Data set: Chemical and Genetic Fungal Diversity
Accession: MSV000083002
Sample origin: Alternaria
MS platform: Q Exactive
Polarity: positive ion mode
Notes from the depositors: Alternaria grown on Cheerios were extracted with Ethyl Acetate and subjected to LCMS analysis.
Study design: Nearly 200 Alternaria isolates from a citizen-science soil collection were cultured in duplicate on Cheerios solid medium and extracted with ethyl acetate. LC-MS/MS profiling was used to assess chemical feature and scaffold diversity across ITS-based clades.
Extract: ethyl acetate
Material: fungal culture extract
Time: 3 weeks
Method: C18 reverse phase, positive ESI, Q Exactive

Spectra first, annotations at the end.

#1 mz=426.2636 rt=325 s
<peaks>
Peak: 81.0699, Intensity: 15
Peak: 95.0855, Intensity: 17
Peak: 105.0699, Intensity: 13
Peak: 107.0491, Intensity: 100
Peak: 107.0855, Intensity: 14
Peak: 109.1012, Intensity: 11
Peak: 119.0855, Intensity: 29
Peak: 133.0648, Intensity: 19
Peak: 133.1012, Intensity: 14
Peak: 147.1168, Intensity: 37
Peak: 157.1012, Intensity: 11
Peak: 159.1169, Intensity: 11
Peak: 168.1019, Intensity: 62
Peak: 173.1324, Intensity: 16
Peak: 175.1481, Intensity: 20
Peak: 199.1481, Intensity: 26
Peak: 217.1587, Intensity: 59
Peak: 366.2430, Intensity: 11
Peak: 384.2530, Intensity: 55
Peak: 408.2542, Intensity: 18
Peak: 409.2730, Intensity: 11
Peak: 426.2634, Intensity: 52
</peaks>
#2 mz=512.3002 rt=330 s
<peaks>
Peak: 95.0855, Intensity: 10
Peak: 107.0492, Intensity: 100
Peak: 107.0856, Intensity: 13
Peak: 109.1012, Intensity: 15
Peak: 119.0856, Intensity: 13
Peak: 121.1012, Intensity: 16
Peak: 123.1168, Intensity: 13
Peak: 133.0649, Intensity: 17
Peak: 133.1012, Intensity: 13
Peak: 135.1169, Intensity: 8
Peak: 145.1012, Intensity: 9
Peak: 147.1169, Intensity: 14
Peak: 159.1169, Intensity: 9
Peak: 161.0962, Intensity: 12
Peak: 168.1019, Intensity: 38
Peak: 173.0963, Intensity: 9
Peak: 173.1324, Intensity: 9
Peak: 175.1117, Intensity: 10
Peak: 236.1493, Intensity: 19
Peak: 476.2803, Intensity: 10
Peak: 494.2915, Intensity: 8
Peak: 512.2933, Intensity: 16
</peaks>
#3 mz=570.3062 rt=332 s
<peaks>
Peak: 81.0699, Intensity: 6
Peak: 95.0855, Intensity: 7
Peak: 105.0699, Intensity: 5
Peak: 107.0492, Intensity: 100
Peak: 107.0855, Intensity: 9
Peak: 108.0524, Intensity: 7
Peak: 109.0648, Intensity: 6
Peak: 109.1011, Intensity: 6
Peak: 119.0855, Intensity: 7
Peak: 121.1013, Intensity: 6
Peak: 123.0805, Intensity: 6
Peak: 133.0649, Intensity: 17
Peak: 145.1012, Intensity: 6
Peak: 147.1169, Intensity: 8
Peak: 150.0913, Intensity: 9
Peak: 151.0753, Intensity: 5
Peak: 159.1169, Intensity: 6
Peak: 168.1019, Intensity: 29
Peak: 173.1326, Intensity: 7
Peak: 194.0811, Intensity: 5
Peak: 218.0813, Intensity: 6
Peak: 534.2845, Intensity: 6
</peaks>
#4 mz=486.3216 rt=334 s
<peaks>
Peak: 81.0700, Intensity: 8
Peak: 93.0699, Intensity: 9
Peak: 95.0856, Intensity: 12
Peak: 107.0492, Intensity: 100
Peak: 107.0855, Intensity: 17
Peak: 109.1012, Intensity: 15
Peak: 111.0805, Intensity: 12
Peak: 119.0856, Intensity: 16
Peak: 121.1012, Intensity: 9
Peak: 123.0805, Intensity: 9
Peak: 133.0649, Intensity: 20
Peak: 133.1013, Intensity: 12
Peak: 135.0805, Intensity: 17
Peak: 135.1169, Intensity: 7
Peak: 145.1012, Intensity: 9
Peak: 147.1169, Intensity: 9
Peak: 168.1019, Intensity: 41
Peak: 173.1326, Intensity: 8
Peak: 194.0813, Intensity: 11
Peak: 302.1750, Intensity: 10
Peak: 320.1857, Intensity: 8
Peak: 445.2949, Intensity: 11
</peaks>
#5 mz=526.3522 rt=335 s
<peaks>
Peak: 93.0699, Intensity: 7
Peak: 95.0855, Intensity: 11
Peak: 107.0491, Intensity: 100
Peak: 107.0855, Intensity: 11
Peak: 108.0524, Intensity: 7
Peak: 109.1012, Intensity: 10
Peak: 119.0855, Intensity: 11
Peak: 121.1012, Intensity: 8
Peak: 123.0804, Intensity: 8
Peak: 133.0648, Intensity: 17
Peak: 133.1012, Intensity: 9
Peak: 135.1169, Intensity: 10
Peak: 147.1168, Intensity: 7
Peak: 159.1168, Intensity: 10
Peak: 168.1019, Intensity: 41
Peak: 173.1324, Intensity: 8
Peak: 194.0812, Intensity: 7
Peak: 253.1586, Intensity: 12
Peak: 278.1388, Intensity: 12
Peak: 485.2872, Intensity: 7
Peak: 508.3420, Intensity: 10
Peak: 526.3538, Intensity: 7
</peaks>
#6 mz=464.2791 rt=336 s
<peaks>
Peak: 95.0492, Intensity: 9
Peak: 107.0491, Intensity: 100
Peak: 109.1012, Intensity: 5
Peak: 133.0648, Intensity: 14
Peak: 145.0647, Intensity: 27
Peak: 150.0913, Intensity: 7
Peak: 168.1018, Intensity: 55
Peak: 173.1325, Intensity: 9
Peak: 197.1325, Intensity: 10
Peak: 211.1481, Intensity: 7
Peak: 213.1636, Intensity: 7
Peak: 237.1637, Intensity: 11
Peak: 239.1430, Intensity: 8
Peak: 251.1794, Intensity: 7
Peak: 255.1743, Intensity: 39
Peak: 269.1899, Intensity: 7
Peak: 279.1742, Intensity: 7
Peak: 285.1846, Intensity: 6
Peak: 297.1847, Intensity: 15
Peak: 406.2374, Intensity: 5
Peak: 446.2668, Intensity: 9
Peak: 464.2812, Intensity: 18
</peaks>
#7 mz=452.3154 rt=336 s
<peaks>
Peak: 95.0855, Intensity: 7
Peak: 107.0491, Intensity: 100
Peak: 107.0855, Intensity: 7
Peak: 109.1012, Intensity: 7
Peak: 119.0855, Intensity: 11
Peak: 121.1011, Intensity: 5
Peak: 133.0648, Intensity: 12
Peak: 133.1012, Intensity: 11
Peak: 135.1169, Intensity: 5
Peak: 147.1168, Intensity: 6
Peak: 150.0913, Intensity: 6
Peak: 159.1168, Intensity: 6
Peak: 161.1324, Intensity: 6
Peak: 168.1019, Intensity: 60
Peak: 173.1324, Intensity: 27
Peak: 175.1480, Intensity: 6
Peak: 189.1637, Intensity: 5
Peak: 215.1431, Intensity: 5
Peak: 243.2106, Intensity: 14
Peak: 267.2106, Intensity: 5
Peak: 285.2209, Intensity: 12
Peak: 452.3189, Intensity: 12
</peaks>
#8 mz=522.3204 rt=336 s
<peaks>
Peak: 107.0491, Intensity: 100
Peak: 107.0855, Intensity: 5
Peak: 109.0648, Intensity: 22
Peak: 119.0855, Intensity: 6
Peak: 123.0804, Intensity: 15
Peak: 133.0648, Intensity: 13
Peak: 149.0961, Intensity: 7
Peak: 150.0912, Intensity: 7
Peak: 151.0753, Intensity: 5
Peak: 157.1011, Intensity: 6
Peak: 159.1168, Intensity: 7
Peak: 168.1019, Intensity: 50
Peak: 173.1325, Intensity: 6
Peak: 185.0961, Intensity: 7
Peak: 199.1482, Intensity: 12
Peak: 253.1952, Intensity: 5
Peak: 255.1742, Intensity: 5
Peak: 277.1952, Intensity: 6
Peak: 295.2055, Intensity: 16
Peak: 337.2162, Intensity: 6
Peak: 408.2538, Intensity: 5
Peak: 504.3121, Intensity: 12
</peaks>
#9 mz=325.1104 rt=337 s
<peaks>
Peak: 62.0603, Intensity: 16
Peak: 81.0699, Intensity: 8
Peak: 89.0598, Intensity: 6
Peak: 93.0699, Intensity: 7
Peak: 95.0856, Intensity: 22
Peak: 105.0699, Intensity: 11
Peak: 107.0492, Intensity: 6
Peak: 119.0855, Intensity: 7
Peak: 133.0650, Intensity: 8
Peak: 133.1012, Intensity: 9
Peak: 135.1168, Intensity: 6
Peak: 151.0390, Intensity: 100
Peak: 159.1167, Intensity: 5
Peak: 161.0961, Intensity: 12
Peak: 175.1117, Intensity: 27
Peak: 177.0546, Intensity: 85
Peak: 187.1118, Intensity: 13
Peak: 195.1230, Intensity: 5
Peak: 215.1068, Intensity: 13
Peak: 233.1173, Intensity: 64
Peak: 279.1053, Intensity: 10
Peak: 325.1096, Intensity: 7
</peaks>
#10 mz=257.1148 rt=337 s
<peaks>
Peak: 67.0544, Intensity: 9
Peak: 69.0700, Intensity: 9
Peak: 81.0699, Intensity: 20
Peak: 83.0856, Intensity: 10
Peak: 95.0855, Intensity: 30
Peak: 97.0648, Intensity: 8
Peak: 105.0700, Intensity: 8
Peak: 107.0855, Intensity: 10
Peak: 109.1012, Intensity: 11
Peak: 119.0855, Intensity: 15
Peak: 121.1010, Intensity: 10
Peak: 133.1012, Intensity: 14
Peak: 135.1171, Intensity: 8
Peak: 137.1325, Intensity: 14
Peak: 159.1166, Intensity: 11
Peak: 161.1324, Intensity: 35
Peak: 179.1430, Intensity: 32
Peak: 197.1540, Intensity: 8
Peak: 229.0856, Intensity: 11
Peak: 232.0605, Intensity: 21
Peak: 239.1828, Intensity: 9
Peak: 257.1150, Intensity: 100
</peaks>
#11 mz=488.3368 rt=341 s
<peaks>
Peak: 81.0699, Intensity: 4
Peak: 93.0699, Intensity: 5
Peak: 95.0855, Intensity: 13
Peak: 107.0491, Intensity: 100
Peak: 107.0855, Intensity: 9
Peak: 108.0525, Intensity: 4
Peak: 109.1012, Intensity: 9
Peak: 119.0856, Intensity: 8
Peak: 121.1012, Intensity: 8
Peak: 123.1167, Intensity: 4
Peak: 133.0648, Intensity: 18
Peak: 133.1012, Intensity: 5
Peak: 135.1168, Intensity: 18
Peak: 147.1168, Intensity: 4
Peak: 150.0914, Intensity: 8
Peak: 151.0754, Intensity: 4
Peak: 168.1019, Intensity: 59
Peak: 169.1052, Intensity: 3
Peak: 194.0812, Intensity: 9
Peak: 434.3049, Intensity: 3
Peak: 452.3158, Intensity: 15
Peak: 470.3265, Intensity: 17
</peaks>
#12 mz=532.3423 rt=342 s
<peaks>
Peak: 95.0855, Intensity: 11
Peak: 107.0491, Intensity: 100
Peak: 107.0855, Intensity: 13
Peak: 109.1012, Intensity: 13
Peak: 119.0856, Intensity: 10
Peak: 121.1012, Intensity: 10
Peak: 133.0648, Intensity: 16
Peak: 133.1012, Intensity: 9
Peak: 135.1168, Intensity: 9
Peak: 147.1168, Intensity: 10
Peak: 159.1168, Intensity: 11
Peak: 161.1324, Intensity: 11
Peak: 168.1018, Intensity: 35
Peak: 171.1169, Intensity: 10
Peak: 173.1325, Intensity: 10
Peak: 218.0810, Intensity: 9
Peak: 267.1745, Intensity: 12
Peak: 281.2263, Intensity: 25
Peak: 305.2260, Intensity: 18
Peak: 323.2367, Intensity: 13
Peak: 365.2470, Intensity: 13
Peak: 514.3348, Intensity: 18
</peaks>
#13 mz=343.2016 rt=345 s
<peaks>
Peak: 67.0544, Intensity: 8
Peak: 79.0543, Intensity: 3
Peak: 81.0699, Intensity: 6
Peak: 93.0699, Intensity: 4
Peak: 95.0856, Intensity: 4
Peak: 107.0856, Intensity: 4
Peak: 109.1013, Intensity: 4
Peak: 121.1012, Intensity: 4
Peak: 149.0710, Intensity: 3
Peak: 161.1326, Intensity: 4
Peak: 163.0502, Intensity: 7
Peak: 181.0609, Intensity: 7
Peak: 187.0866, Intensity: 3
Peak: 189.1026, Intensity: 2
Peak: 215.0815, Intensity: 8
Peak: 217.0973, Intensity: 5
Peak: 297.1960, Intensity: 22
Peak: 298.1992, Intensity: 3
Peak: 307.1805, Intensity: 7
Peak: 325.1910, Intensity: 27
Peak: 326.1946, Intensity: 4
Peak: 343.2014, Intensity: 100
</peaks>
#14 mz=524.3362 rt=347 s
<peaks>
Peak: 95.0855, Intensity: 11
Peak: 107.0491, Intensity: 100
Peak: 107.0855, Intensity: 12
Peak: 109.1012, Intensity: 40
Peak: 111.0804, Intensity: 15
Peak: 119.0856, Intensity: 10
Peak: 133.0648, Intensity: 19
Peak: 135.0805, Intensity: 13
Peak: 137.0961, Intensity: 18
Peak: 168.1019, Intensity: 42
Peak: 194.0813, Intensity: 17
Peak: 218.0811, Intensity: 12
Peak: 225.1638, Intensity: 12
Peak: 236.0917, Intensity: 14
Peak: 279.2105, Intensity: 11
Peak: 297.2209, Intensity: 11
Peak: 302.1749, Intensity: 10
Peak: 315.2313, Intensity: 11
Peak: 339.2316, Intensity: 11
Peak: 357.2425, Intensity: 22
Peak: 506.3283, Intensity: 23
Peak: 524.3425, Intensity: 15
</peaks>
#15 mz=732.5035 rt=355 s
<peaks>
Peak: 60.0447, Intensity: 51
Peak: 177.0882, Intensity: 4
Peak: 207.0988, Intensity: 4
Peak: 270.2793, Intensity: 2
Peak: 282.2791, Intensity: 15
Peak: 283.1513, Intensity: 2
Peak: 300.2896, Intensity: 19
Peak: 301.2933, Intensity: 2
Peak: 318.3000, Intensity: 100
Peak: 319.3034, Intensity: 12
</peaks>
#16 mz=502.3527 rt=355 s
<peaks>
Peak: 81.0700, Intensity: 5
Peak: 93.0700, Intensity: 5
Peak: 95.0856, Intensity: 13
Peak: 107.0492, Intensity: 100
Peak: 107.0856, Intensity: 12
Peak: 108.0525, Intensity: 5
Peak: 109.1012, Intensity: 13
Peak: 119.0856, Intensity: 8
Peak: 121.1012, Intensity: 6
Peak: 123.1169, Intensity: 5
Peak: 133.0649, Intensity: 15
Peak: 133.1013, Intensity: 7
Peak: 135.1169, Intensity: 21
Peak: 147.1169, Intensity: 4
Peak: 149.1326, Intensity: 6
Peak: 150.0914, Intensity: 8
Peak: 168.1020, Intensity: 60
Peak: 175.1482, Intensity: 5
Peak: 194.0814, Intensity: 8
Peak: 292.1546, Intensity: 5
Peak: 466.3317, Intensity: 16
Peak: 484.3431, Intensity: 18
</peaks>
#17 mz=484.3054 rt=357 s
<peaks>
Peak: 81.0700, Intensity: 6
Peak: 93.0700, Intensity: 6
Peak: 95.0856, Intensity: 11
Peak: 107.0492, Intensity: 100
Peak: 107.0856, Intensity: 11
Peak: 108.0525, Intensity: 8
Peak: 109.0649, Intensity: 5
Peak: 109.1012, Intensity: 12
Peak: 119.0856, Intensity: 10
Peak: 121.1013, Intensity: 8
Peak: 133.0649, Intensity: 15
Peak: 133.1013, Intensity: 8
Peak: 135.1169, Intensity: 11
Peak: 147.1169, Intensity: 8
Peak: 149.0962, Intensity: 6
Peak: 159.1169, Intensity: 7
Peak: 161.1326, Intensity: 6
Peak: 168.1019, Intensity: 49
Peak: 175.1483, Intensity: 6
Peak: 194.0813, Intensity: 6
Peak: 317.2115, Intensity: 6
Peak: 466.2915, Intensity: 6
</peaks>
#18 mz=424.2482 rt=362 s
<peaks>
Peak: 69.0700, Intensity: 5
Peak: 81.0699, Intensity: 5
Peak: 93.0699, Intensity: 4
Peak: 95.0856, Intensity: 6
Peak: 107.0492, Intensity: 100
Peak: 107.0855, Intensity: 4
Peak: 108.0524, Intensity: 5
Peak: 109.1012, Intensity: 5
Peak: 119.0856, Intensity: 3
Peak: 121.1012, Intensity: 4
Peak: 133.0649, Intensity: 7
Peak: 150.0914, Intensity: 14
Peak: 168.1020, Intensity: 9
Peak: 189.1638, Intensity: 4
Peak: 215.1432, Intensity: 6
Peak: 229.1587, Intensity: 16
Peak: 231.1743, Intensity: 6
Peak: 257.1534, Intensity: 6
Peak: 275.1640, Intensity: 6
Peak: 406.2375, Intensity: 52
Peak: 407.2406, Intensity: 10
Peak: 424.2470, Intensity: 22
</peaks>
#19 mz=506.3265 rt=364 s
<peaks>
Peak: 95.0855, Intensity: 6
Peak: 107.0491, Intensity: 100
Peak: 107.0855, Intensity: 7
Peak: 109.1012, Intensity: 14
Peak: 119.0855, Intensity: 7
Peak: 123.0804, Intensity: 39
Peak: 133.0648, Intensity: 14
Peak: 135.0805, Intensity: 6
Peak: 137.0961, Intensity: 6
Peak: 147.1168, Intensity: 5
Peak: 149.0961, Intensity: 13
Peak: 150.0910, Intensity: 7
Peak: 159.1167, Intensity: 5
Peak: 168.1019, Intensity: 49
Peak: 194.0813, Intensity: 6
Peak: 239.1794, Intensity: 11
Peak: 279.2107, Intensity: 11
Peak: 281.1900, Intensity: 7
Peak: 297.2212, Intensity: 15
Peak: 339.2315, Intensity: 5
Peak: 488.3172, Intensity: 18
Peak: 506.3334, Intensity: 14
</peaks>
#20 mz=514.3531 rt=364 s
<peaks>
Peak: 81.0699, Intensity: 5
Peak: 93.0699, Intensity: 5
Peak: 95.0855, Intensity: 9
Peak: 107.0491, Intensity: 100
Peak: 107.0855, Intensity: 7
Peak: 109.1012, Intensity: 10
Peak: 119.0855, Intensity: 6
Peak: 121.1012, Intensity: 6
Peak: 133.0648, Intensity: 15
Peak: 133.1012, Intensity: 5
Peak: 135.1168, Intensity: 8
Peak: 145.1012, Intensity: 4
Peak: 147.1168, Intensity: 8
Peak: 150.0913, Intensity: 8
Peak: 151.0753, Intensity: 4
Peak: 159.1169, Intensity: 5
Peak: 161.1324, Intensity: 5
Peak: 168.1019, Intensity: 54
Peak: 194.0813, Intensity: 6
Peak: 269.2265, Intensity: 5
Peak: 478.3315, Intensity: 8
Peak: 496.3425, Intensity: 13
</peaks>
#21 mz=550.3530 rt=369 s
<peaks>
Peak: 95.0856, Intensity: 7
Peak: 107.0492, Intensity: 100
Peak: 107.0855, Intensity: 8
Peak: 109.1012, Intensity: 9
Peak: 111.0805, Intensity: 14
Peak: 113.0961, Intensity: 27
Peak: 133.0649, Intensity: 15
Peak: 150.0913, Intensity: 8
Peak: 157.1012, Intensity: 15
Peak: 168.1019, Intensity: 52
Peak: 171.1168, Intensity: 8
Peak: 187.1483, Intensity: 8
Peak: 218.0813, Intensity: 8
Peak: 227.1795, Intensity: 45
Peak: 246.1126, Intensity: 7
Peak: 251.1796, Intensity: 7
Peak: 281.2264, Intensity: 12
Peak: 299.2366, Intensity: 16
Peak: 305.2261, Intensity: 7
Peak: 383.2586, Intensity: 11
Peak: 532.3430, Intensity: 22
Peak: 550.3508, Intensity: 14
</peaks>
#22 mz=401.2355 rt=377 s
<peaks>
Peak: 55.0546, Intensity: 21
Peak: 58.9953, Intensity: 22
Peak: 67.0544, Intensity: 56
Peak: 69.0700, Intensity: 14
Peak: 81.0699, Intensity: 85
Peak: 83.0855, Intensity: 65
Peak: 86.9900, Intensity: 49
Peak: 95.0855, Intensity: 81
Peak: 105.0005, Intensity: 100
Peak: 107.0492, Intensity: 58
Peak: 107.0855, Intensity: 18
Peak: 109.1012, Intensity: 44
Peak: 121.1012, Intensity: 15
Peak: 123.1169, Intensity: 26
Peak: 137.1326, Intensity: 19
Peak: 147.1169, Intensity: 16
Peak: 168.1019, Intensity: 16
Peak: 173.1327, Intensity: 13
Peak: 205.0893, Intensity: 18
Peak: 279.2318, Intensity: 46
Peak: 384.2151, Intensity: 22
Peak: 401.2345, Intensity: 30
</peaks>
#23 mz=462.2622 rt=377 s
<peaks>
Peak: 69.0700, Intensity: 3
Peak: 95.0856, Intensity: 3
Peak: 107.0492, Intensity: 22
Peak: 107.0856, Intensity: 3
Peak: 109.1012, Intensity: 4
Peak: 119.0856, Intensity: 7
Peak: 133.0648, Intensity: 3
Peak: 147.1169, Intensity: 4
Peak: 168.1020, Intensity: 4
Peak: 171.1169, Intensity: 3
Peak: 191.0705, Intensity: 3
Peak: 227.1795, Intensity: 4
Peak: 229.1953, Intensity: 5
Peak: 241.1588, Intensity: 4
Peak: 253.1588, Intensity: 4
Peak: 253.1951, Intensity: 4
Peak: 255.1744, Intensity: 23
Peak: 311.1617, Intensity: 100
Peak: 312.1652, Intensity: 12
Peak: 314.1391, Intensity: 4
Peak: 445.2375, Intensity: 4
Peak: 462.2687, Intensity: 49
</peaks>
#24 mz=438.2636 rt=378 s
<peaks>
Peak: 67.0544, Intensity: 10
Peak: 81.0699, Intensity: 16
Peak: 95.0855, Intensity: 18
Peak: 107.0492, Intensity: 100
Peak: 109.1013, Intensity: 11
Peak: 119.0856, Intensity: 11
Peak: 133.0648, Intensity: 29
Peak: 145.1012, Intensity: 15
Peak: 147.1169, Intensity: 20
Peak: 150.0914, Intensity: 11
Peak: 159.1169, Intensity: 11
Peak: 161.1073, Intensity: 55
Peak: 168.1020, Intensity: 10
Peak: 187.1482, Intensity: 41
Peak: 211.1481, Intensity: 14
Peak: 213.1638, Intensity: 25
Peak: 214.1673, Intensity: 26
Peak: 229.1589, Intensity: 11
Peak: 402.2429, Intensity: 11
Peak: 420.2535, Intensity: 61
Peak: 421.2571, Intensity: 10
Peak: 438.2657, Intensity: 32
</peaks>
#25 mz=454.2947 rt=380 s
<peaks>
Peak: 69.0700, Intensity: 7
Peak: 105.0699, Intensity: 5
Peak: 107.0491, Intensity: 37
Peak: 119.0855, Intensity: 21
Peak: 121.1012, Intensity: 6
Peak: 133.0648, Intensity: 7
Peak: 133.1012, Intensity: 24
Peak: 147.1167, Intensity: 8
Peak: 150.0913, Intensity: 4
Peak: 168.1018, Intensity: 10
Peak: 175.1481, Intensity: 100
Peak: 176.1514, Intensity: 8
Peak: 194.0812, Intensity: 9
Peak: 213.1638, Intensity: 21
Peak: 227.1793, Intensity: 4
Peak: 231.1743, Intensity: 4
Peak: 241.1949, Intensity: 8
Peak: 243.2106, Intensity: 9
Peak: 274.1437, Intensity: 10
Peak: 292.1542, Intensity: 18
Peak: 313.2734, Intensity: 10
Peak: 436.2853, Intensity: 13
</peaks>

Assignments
1 (426.2636): Composition C26H36NO4+; not identified further.
Annotated peaks: 426.2634 C26H36NO4+ (precursor); 408.2542 C26H34NO3+ loss of H2O; 384.2530 C24H34NO3+ loss of C2H2O; 366.2430 C24H32NO2+ loss of C2H4O2; 217.1587 C15H21O+; 199.1481 C15H19+; 175.1481 C13H19+; 173.1324 C13H17+; 168.1019 C9H14NO2+; 159.1169 C12H15+; 157.1012 C12H13+; 133.0648 C9H9O+; 119.0855 C9H11+; 109.1012 C8H13+; 107.0855 C8H11+; 107.0491 C7H7O+; 105.0699 C8H9+; 95.0855 C7H11+; 81.0699 C6H9+
2 (512.3002): Ion formula probably C30H42NO6+. Confidence 0.77.
Annotated peaks: 494.2915 C30H40NO5+ loss of H2O; 476.2803 C30H38NO4+ loss of 2 H2O; 236.1493 C10H22NO5+; 175.1117 C12H15O+; 173.1324 C13H17+; 173.0963 C12H13O+; 168.1019 C9H14NO2+; 161.0962 C11H13O+; 159.1169 C12H15+; 145.1012 C11H13+; 133.0649 C9H9O+; 123.1168 C9H15+; 119.0856 C9H11+; 109.1012 C8H13+; 107.0856 C8H11+; 107.0492 C7H7O+; 95.0855 C7H11+
3 (570.3062): Composition C32H44NO8+; not identified further. Confidence 0.96.
Annotated peaks: 534.2845 C32H40NO6+ loss of 2 H2O; 218.0813 C12H12NO3+; 194.0811 C10H12NO3+; 173.1326 C13H17+; 168.1019 C9H14NO2+; 159.1169 C12H15+; 151.0753 C9H11O2+; 150.0913 C9H12NO+; 145.1012 C11H13+; 133.0649 C9H9O+; 123.0805 C8H11O+; 119.0855 C9H11+; 109.1011 C8H13+; 109.0648 C7H9O+; 107.0855 C8H11+; 107.0492 C7H7O+; 105.0699 C8H9+; 95.0855 C7H11+; 81.0699 C6H9+
4 (486.3216): Composition C29H44NO5+; not identified further.
Annotated peaks: 445.2949 C27H41O5+ loss of C2H3N; 320.1857 C18H26NO4+ loss of C11H18O; 302.1750 C18H24NO3+ loss of C11H20O2; 194.0813 C10H12NO3+; 173.1326 C13H17+; 168.1019 C9H14NO2+; 145.1012 C11H13+; 135.0805 C9H11O+; 133.0649 C9H9O+; 123.0805 C8H11O+; 119.0856 C9H11+; 111.0805 C7H11O+; 109.1012 C8H13+; 107.0855 C8H11+; 107.0492 C7H7O+; 95.0856 C7H11+; 93.0699 C7H9+; 81.0700 C6H9+
5 (526.3522): Composition C32H48NO5+; not identified further. Confidence 0.98.
Annotated peaks: 526.3538 C32H48NO5+ (precursor); 508.3420 C32H46NO4+ loss of H2O; 278.1388 C15H20NO4+; 253.1586 C18H21O+; 194.0812 C10H12NO3+; 173.1324 C13H17+; 168.1019 C9H14NO2+; 159.1168 C12H15+; 133.0648 C9H9O+; 123.0804 C8H11O+; 119.0855 C9H11+; 109.1012 C8H13+; 107.0855 C8H11+; 107.0491 C7H7O+; 95.0855 C7H11+; 93.0699 C7H9+
6 (464.2791): Composition C29H38NO4+; not identified further. Confidence 0.99.
Annotated peaks: 464.2812 C29H38NO4+ (precursor); 406.2374 C26H32NO3+ loss of C3H6O; 297.1847 C20H25O2+ loss of C9H13NO2; 285.1846 C19H25O2+ loss of C10H13NO2; 279.1742 C20H23O+ loss of C9H15NO3; 269.1899 C19H25O+ loss of C10H13NO3; 255.1743 C18H23O+; 251.1794 C19H23+; 239.1430 C17H19O+; 237.1637 C18H21+; 213.1636 C16H21+; 211.1481 C16H19+; 197.1325 C15H17+; 173.1325 C13H17+; 168.1018 C9H14NO2+; 150.0913 C9H12NO+; 145.0647 C10H9O+; 133.0648 C9H9O+; 109.1012 C8H13+; 107.0491 C7H7O+; 95.0492 C6H7O+
7 (452.3154): Ion C29H42NO3+, likely [M+H]+ of C29H41NO3; structure open. Confidence 0.92.
Possible structures for C29H41NO3 [M+H]+ (probability): CCC=CCC=CCC=CCC=CCC=CCCCC(=O)NC(CO)Cc1ccc(O)cc1 (in silico) 0.11; something else 0.89
Annotated peaks: 452.3189 C29H42NO3+ (precursor); 285.2209 C20H29O+ loss of C9H13NO2; 267.2106 C20H27+ loss of C9H15NO3; 243.2106 C18H27+; 215.1431 C15H19O+; 189.1637 C14H21+; 175.1480 C13H19+; 173.1324 C13H17+; 168.1019 C9H14NO2+; 161.1324 C12H17+; 159.1168 C12H15+; 150.0913 C9H12NO+; 133.0648 C9H9O+; 119.0855 C9H11+; 109.1012 C8H13+; 107.0855 C8H11+; 107.0491 C7H7O+; 95.0855 C7H11+
8 (522.3204): Composition C32H44NO5+; not identified further. Confidence 0.93.
Annotated peaks: 504.3121 C32H42NO4+ loss of H2O; 408.2538 C26H34NO3+ loss of C6H10O2; 337.2162 C23H29O2+ loss of C9H15NO3; 295.2055 C21H27O+; 277.1952 C21H25+; 255.1742 C18H23O+; 253.1952 C19H25+; 199.1482 C15H19+; 185.0961 C13H13O+; 173.1325 C13H17+; 168.1019 C9H14NO2+; 159.1168 C12H15+; 157.1011 C12H13+; 151.0753 C9H11O2+; 150.0912 C9H12NO+; 149.0961 C10H13O+; 133.0648 C9H9O+; 123.0804 C8H11O+; 119.0855 C9H11+; 109.0648 C7H9O+; 107.0855 C8H11+; 107.0491 C7H7O+
9 (325.1104): Ion formula probably C16H21O5S+.
Annotated peaks: 325.1096 C16H21O5S+ (precursor); 279.1053 C15H19O3S+ loss of CH2O2; 233.1173 C14H17O3+ loss of C2H4O2S; 215.1068 C14H15O2+ loss of C2H6O3S; 187.1118 C13H15O+ loss of C3H6O4S; 177.0546 C10H9O3+ loss of C6H12O2S; 175.1117 C12H15O+ loss of C4H6O4S; 161.0961 C11H13O+ loss of C5H8O4S; 159.1167 C12H15+ loss of C4H6O5S; 151.0390 C8H7O3+ loss of C8H14O2S; 133.0650 C9H9O+ loss of C7H12O4S; 119.0855 C9H11+; 107.0492 C7H7O+; 105.0699 C8H9+; 95.0856 C7H11+; 93.0699 C7H9+; 89.0598 C4H9O2+; 81.0699 C6H9+
10 (257.1148): Composition C14H18NaO3+; not identified further. Another ion of the same compound would help confirm this.
Annotated peaks: 257.1150 C14H18NaO3+ (precursor); 161.1324 C12H17+ loss of C2HNaO3; 159.1166 C12H15+ loss of C2H3NaO3; 137.1325 C10H17+ loss of C4HNaO3; 119.0855 C9H11+ loss of C5H7NaO3; 109.1012 C8H13+ loss of C6H5NaO3; 107.0855 C8H11+ loss of C6H7NaO3; 105.0700 C8H9+ loss of C6H9NaO3; 97.0648 C6H9O+ loss of C8H9NaO2; 95.0855 C7H11+ loss of C7H7NaO3; 83.0856 C6H11+ loss of C8H7NaO3; 81.0699 C6H9+ loss of C8H9NaO3; 69.0700 C5H9+ loss of C9H9NaO3; 67.0544 C5H7+ loss of C9H11NaO3
11 (488.3368): Composition C29H46NO5+; not identified further. Confidence 1.00.
Annotated peaks: 470.3265 C29H44NO4+ loss of H2O; 452.3158 C29H42NO3+ loss of 2 H2O; 194.0812 C10H12NO3+; 168.1019 C9H14NO2+; 151.0754 C9H11O2+; 150.0914 C9H12NO+; 133.0648 C9H9O+; 119.0856 C9H11+; 109.1012 C8H13+; 107.0855 C8H11+; 107.0491 C7H7O+; 95.0855 C7H11+; 93.0699 C7H9+; 81.0699 C6H9+
12 (532.3423): Level 4: C34H46NO4+.
Annotated peaks: 365.2470 C25H33O2+ loss of C9H13NO2; 323.2367 C23H31O+; 305.2260 C23H29+; 281.2263 C21H29+; 267.1745 C19H23O+; 218.0810 C12H12NO3+; 173.1325 C13H17+; 171.1169 C13H15+; 168.1018 C9H14NO2+; 161.1324 C12H17+; 159.1168 C12H15+; 133.0648 C9H9O+; 119.0856 C9H11+; 109.1012 C8H13+; 107.0855 C8H11+; 107.0491 C7H7O+; 95.0855 C7H11+
13 (343.2016): Ion C20H27N2O3+, likely [M+H]+ of C20H26N2O3; structure open. Confidence 0.92.
Annotated peaks: 343.2014 C20H27N2O3+ (precursor); 325.1910 C20H25N2O2+ loss of H2O; 307.1805 C20H23N2O+ loss of 2 H2O; 297.1960 C19H25N2O+ loss of CH2O2; 217.0973 C12H13N2O2+ loss of C8H14O; 215.0815 C12H11N2O2+ loss of C8H16O; 189.1026 C11H13N2O+ loss of C9H14O2; 187.0866 C11H11N2O+ loss of C9H16O2; 181.0609 C8H9N2O3+ loss of C12H18; 163.0502 C8H7N2O2+ loss of C12H20O; 161.1326 C12H17+ loss of C8H10N2O3; 149.0710 C8H9N2O+ loss of C12H18O2; 109.1013 C8H13+; 107.0856 C8H11+; 95.0856 C7H11+; 93.0699 C7H9+; 81.0699 C6H9+; 79.0543 C6H7+; 67.0544 C5H7+
14 (524.3362): Composition C32H46NO5+; not identified further. Confidence 0.95.
Annotated peaks: 524.3425 C32H46NO5+ (precursor); 506.3283 C32H44NO4+ loss of H2O; 357.2425 C23H33O3+ loss of C9H13NO2; 339.2316 C23H31O2+ loss of C9H15NO3; 315.2313 C21H31O2+; 302.1749 C18H24NO3+; 297.2209 C21H29O+; 279.2105 C21H27+; 236.0917 C12H14NO4+; 225.1638 C17H21+; 218.0811 C12H12NO3+; 194.0813 C10H12NO3+; 168.1019 C9H14NO2+; 137.0961 C9H13O+; 135.0805 C9H11O+; 133.0648 C9H9O+; 119.0856 C9H11+; 111.0804 C7H11O+; 109.1012 C8H13+; 107.0855 C8H11+; 107.0491 C7H7O+; 95.0855 C7H11+
15 (732.5035): No confident match or formula.
16 (502.3527): Composition C30H48NO5+; not identified further.
Annotated peaks: 484.3431 C30H46NO4+ loss of H2O; 466.3317 C30H44NO3+ loss of 2 H2O; 292.1546 C16H22NO4+; 194.0814 C10H12NO3+; 175.1482 C13H19+; 168.1020 C9H14NO2+; 150.0914 C9H12NO+; 149.1326 C11H17+; 133.0649 C9H9O+; 123.1169 C9H15+; 119.0856 C9H11+; 109.1012 C8H13+; 107.0856 C8H11+; 107.0492 C7H7O+; 95.0856 C7H11+; 93.0700 C7H9+; 81.0700 C6H9+
17 (484.3054): Ion formula probably C29H42NO5+. Confidence 0.76.
Annotated peaks: 317.2115 C20H29O3+ loss of C9H13NO2; 194.0813 C10H12NO3+; 175.1483 C13H19+; 168.1019 C9H14NO2+; 161.1326 C12H17+; 159.1169 C12H15+; 149.0962 C10H13O+; 133.0649 C9H9O+; 119.0856 C9H11+; 109.1012 C8H13+; 109.0649 C7H9O+; 107.0856 C8H11+; 107.0492 C7H7O+; 95.0856 C7H11+; 93.0700 C7H9+; 81.0700 C6H9+
18 (424.2482): Composition C26H34NO4+; not identified further.
Annotated peaks: 424.2470 C26H34NO4+ (precursor); 406.2375 C26H32NO3+ loss of H2O; 275.1640 C17H23O3+ loss of C9H11NO; 257.1534 C17H21O2+ loss of C9H13NO2; 231.1743 C16H23O+ loss of C10H11NO3; 229.1587 C16H21O+ loss of C10H13NO3; 215.1432 C15H19O+; 189.1638 C14H21+; 168.1020 C9H14NO2+; 150.0914 C9H12NO+; 133.0649 C9H9O+; 109.1012 C8H13+; 107.0855 C8H11+; 107.0492 C7H7O+; 95.0856 C7H11+; 81.0699 C6H9+; 69.0700 C5H9+
19 (506.3265): The ion is best explained as C32H44NO4+.
Annotated peaks: 488.3172 C32H42NO3+ loss of H2O; 339.2315 C23H31O2+ loss of C9H13NO2; 297.2212 C21H29O+; 281.1900 C20H25O+; 279.2107 C21H27+; 239.1794 C18H23+; 194.0813 C10H12NO3+; 168.1019 C9H14NO2+; 159.1167 C12H15+; 150.0910 C9H12NO+; 149.0961 C10H13O+; 137.0961 C9H13O+; 135.0805 C9H11O+; 133.0648 C9H9O+; 123.0804 C8H11O+; 119.0855 C9H11+; 109.1012 C8H13+; 107.0855 C8H11+; 107.0491 C7H7O+; 95.0855 C7H11+
20 (514.3531): Composition C31H48NO5+; not identified further. Confidence 0.98.
Annotated peaks: 496.3425 C31H46NO4+ loss of H2O; 478.3315 C31H44NO3+ loss of 2 H2O; 269.2265 C20H29+; 194.0813 C10H12NO3+; 168.1019 C9H14NO2+; 161.1324 C12H17+; 159.1169 C12H15+; 151.0753 C9H11O2+; 150.0913 C9H12NO+; 145.1012 C11H13+; 133.0648 C9H9O+; 119.0855 C9H11+; 109.1012 C8H13+; 107.0855 C8H11+; 107.0491 C7H7O+; 95.0855 C7H11+; 93.0699 C7H9+; 81.0699 C6H9+
21 (550.3530): Precursor ion composition C34H48NO5+; no structure assigned.
Annotated peaks: 550.3508 C34H48NO5+ (precursor); 532.3430 C34H46NO4+ loss of H2O; 383.2586 C25H35O3+ loss of C9H13NO2; 305.2261 C23H29+; 299.2366 C21H31O+; 281.2264 C21H29+; 251.1796 C19H23+; 246.1126 C14H16NO3+; 227.1795 C17H23+; 218.0813 C12H12NO3+; 187.1483 C14H19+; 171.1168 C13H15+; 168.1019 C9H14NO2+; 157.1012 C12H13+; 150.0913 C9H12NO+; 133.0649 C9H9O+; 113.0961 C7H13O+; 111.0805 C7H11O+; 109.1012 C8H13+; 107.0855 C8H11+; 107.0492 C7H7O+; 95.0856 C7H11+
22 (401.2355): Formula C21H36O5S ([M+H]+), rings plus double bonds: 4. No structure assigned.
Annotated peaks: 401.2345 C21H37O5S+ (precursor); 279.2318 C18H31O2+ loss of C3H6O3S; 205.0893 C9H17O3S+ loss of C12H20O2; 173.1327 C13H17+; 137.1326 C10H17+; 123.1169 C9H15+; 109.1012 C8H13+; 107.0855 C8H11+; 107.0492 C7H7O+; 105.0005 C3H5O2S+; 95.0855 C7H11+; 86.9900 C3H3OS+; 83.0855 C6H11+; 81.0699 C6H9+; 69.0700 C5H9+; 67.0544 C5H7+; 58.9953 C2H3S+; 55.0546 C4H7+
23 (462.2622): Composition C27H37NNaO4+; not identified further. Another ion of the same compound would help confirm this. Confidence 0.96.
Annotated peaks: 314.1391 C18H20NO4+ loss of C9H17Na; 311.1617 C18H24NaO3+ loss of C9H13NO; 255.1744 C18H23O+; 229.1953 C17H25+; 227.1795 C17H23+; 119.0856 C9H11+; 107.0492 C7H7O+
24 (438.2636): Composition C27H36NO4+; not identified further.
Annotated peaks: 438.2657 C27H36NO4+ (precursor); 420.2535 C27H34NO3+ loss of H2O; 402.2429 C27H32NO2+ loss of 2 H2O; 229.1589 C16H21O+; 213.1638 C16H21+; 211.1481 C16H19+; 187.1482 C14H19+; 168.1020 C9H14NO2+; 159.1169 C12H15+; 150.0914 C9H12NO+; 145.1012 C11H13+; 133.0648 C9H9O+; 119.0856 C9H11+; 109.1013 C8H13+; 107.0492 C7H7O+; 95.0855 C7H11+; 81.0699 C6H9+; 67.0544 C5H7+
25 (454.2947): Ion formula probably C28H40NO4+.
Annotated peaks: 436.2853 C28H38NO3+ loss of H2O; 292.1542 C16H22NO4+ loss of C12H18; 274.1437 C16H20NO3+ loss of C12H20O; 243.2106 C18H27+; 241.1949 C18H25+; 231.1743 C16H23O+; 227.1793 C17H23+; 213.1638 C16H21+; 194.0812 C10H12NO3+; 175.1481 C13H19+; 168.1018 C9H14NO2+; 150.0913 C9H12NO+; 133.0648 C9H9O+; 119.0855 C9H11+; 107.0491 C7H7O+; 105.0699 C8H9+; 69.0700 C5H9+
